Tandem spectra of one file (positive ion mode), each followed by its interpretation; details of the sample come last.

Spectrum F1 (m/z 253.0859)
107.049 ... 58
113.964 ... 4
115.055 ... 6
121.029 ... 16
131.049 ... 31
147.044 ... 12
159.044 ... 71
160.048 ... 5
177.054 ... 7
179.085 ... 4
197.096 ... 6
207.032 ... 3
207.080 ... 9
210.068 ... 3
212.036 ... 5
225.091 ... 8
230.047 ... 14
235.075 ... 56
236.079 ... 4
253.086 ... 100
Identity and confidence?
C16H13O3+; most likely C16H12O3 as [M+H]+. No structure assigned. Observed at 3.6 min.
Assigned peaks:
  253.086: precursor
  235.075: C16H11O2+ loss of H2O
  225.091: C15H13O2+ loss of CO
  207.080: C15H11O+ loss of CH2O2
  197.096: C14H13O+ loss of C2O2
  177.054: C10H9O3+ loss of C6H4
  159.044: C10H7O2+ loss of C6H6O
  147.044: C9H7O2+
  131.049: C9H7O+
  121.029: C7H5O2+
  115.055: C9H7+
  107.049: C7H7O+
Candidates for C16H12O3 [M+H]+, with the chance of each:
  3-[(4-hydroxyphenyl)methylidene]chromen-4-one, O=C1C(=Cc2ccc(O)cc2)COc2ccccc21 (0.10)
  none of these (0.90)

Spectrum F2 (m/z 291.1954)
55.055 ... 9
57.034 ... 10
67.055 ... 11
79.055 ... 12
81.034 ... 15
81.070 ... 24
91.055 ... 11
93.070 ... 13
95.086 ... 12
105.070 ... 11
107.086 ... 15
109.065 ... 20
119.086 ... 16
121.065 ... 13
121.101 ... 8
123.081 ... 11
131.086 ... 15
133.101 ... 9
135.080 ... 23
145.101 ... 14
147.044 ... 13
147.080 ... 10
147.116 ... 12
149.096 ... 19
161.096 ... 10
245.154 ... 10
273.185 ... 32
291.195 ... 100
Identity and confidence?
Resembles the [M+H-H2O]+ spectrum of FA 18:3;O2 (m/z 293.2111); the precursor differs by -H2. That gives C18H27O3+. The scaffold is a hypothesis. Observed at 3.6 min.
Assigned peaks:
  291.195: precursor
  273.185: C18H25O2+ loss of H2O
  161.096: C11H13O+
  149.096: C10H13O+
  147.116: C11H15+
  147.080: C10H11O+
  145.101: C11H13+
  135.080: C9H11O+
  133.101: C10H13+
  131.086: C10H11+
  123.081: C8H11O+
  121.101: C9H13+
  121.065: C8H9O+
  119.086: C9H11+
  109.065: C7H9O+
  107.086: C8H11+
  105.070: C8H9+
  95.086: C7H11+
  93.070: C7H9+
  91.055: C7H7+
  81.070: C6H9+
  81.034: C5H5O+
  79.055: C6H7+
  67.055: C5H7+
  57.034: C3H5O+
  55.055: C4H7+

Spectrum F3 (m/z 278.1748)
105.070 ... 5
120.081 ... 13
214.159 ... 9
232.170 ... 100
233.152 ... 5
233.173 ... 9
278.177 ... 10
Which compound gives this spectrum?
C16H24NO3+; most likely C16H23NO3 as [M+H]+. No structure assigned. Class: Carboxylic acids and derivatives. Observed at 3.6 min.
Assigned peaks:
  278.177: precursor
  232.170: C15H22NO+ loss of CH2O2
  214.159: C15H20N+ loss of CH2O2 + H2O
  120.081: C8H10N+
  105.070: C8H9+
Candidates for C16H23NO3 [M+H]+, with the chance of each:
  CCCCCC(=O)CNC(Cc1ccccc1)C(=O)O (in silico) (0.18)
  none of these (0.82)

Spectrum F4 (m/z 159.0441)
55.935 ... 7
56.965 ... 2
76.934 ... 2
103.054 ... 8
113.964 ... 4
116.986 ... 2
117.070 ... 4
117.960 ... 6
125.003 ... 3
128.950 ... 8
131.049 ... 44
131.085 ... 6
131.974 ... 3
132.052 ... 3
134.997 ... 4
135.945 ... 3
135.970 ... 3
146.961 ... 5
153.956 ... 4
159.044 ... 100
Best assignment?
Ion formula C10H7O2+; adduct and structure open. This ion alone may not settle the call. Observed at 3.6 min.
Assigned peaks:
  159.044: precursor
  131.049: C9H7O+ loss of CO
  103.054: C8H7+ loss of C2O2

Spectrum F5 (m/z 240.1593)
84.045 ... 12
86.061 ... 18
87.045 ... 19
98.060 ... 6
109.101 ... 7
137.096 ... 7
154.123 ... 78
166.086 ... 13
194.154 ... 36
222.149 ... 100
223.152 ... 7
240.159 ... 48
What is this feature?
C13H22NO3+; most likely C13H21NO3 as [M+H]+. No structure assigned. Observed at 3.6 min.
Assigned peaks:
  240.159: precursor
  222.149: C13H20NO2+ loss of H2O
  194.154: C12H20NO+ loss of CH2O2
  166.086: C9H12NO2+ loss of C4H10O
  154.123: C9H16NO+ loss of C4H6O2
  137.096: C9H13O+
  109.101: C8H13+
  98.060: C5H8NO+
  87.045: C4H7O2+
  86.061: C4H8NO+
  84.045: C4H6NO+

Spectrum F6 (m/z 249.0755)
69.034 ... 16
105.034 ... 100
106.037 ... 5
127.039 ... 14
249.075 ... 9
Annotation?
Ion formula C13H13O5+; adduct and structure open. Observed at 3.6 min.
Assigned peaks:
  249.075: precursor
  127.039: C6H7O3+
  105.034: C7H5O+
  69.034: C4H5O+
Candidates, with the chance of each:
  O=C(OC1C2OCC(O2)C2OC21)c1ccccc1 as [M+H]+ (0.12)
  O=C(OC1COC2C(=O)COC12)c1ccccc1 as [M+H]+ (0.12)
  O=C(OC1C(O)C2COC(O2)C1O)c1ccccc1 as [M+H-H2O]+ (0.05)
  O=C(OC1C2COC(O2)C2OC12)c1ccccc1 as [M+H]+ (in silico) (0.03)
  none of these (0.68)

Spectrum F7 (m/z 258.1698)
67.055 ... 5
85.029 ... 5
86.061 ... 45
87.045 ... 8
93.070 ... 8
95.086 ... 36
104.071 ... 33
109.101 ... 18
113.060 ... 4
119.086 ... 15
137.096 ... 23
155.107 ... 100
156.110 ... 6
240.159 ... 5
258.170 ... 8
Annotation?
C13H24NO4+; most likely C13H23NO4 as [M+H]+. No structure assigned. Observed at 3.6 min.
Assigned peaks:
  258.170: precursor
  240.159: C13H22NO3+ loss of H2O
  155.107: C9H15O2+
  137.096: C9H13O+
  119.086: C9H11+
  113.060: C6H9O2+
  109.101: C8H13+
  104.071: C4H10NO2+
  95.086: C7H11+
  93.070: C7H9+
  87.045: C4H7O2+
  86.061: C4H8NO+
  85.029: C4H5O2+
  67.055: C5H7+

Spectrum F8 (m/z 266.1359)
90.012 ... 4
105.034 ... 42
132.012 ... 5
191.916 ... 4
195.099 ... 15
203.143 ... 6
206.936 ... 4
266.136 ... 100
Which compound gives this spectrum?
Ion formula C12H21NNaO4+; adduct and structure open. This ion alone may not settle the call. Observed at 3.7 min.
Assigned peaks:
  266.136: precursor
  195.099: C9H16NaO3+ loss of C3H5NO
  105.034: C7H5O+

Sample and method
Mass spectrometer: Q Exactive
Run type: blank
Method: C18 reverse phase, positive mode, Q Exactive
Study: ONR Primary - Stool and Plasma
